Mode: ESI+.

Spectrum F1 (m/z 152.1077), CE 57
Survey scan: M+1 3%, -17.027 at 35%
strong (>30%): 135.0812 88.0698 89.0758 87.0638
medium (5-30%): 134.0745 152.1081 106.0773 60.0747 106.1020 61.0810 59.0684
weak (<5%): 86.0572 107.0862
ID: Not annotated. RT 534 s.

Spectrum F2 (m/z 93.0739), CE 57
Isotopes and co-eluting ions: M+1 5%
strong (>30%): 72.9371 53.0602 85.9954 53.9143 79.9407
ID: Unassigned. RT 541 s.

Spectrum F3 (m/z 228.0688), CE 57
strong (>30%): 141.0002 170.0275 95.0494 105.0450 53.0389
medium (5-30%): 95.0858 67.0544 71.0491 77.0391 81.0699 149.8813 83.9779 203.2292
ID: C10H14NO3S+; most likely C10H13NO3S as [M+H]+. No structure assigned. Class: Benzene and substituted derivatives. RT 547 s.
Fragment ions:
  53.0389 = C4H5+
  67.0544 = C5H7+
  71.0491 = C4H7O+
  77.0391 = C6H5+
  81.0699 = C6H9+
  95.0494 = C6H7O+
  95.0858 = C7H11+
  141.0002 = C6H5O2S+
  170.0275 = C7H8NO2S+
Chance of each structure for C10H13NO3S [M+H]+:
  N-(3-oxobutyl)benzenesulfonamide, CC(=O)CCNS(=O)(=O)c1ccccc1: 0.24
  not listed: 0.76

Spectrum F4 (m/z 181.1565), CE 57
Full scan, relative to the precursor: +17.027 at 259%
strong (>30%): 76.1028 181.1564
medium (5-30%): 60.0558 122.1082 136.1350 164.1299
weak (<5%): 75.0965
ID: Not annotated. RT 567 s.

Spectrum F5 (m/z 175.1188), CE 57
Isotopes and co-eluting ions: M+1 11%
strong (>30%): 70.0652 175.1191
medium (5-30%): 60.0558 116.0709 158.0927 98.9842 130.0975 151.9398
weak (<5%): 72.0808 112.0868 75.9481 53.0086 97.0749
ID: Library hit: Arginine; C6H14N4O2; [M+H]+; N=C(N)NCCCC(N)C(=O)O. Compound class: Organic acids and derivatives / Carboxylic acids and derivatives. RT 568 s.
Fragment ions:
  70.0652 = C4H8N+
  72.0808 = C4H10N+
  112.0868 = C5H10N3+
  116.0709 = C5H10NO2+ (piece *CCCC(N)C(=O)O)
  130.0975 = C5H12N3O+
  158.0927 = C6H12N3O2+
  175.1191 = C6H15N4O2+ (precursor)

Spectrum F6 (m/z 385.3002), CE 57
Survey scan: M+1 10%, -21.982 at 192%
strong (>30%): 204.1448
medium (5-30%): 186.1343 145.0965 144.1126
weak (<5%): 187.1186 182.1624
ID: No confident match or formula. RT 568 s.

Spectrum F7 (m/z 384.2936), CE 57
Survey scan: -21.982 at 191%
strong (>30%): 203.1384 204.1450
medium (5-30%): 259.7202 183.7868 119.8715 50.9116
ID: Unassigned. RT 570 s.

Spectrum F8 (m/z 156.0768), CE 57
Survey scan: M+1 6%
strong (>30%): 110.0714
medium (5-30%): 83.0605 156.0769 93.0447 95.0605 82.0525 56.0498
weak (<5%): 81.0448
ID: [M+H]+, C6H9N3O2, NC(Cc1cnc[nH]1)C(=O)O, histidine [level 2]. (Organic acids and derivatives / Carboxylic acids and derivatives). RT 572 s.
Fragment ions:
  56.0498 = C3H6N+
  81.0448 = C4H5N2+ (piece *Cc1cnc[nH]1)
  83.0605 = C4H7N2+ (piece *Cc1cnc[nH]1)
  93.0447 = C5H5N2+
  95.0605 = C5H7N2+
  110.0714 = C5H8N3+ histidine immonium
  156.0769 = C6H10N3O2+ (precursor)

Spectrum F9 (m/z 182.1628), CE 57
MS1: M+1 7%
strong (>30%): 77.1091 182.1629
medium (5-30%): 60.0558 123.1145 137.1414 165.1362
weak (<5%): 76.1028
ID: Unknown. RT 573 s.

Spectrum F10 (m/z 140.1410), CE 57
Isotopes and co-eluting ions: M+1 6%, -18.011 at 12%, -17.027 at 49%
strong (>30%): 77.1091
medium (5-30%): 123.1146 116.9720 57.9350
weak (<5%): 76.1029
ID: Not annotated. RT 576 s.

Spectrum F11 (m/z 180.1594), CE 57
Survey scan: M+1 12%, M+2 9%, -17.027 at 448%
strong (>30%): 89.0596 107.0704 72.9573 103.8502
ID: Ion formula C8H22NO3+; adduct and structure open. RT 645 s.
Fragment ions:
  89.0596 = C4H9O2+
  107.0704 = C4H11O3+

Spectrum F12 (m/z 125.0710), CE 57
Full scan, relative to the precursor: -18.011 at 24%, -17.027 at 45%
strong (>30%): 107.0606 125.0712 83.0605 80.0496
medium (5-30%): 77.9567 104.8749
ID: C6H9N2O+; most likely C6H8N2O as [M+H]+. No structure assigned. RT 658 s.
Fragment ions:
  80.0496 = C5H6N+
  83.0605 = C4H7N2+
  107.0606 = C6H7N2+
  125.0712 = C6H9N2O+ (precursor)
Chance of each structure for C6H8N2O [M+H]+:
  2,4-diaminophenol, Nc1ccc(O)c(N)c1: 0.16
  not listed: 0.84

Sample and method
Mass spectrometer: Thermo Q Exactive HF hybrid Orbitrap
Study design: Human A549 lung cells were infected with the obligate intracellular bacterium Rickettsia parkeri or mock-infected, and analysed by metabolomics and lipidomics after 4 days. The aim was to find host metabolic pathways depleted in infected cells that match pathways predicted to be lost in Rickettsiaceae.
Sample: run type: blank
Project: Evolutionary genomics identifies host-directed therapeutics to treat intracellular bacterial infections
